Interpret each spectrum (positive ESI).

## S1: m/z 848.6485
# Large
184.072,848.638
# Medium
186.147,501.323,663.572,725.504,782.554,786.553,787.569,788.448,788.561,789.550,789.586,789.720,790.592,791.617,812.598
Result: Level 3: PC O-42:6 | C50H90NO7P | [M+H]+. Observed at 782 s.

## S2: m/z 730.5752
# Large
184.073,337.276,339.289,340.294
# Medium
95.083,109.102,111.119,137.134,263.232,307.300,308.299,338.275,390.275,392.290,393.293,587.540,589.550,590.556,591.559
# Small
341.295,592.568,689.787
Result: Composition C41H81NO7P+; not identified further. Class: Glycerophospholipids. Observed at 803 s.
Peak assignments: m/z 337.276 C24H35N+•; m/z 339.289 C21H39O3+; m/z 390.275 C20H41NO4P+; m/z 392.290 C20H43NO4P+; m/z 589.550 C39H73O3+

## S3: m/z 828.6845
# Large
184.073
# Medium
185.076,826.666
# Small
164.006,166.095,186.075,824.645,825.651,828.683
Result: [M+H]+ of PC O-40:2, C48H94NO7P (rule-based lipid annotation). Sum composition; the individual chains are not resolved. Observed at 789 s.

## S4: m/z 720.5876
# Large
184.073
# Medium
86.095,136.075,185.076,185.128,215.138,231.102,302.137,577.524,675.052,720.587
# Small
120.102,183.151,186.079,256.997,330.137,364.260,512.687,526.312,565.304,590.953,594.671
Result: Level 3: PC O-32:0 | C40H82NO7P | [M+H]+. Observed at 810 s.
Peak assignments: m/z 86.095 C5H12N+; m/z 120.102 C5H14NO2+; m/z 136.075 C8H10NO+; m/z 364.260 C18H39NO4P+; m/z 720.587 C40H83NO7P+ precursor

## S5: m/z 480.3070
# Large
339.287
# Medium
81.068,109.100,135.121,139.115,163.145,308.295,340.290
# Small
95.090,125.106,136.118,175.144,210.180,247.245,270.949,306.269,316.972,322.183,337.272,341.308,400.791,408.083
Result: [M+H]+ of LPE 18:1, C23H46NO7P (rule-based lipid annotation). Observed at 799 s.
Peak assignments: m/z 109.100 C8H13+; m/z 337.272 C21H37O3+; m/z 339.287 C21H39O3+

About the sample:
Organism: Homo sapiens
Mass spectrometer: maXis
Preparation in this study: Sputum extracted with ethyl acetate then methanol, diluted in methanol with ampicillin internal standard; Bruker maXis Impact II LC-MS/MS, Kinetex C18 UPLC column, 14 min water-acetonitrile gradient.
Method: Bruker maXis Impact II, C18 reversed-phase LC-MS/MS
Extract: ethyl acetate and methanol
Clinical group: cystic fibrosis
Material: sputum
Title: Longitudinal CF Sputum Samples
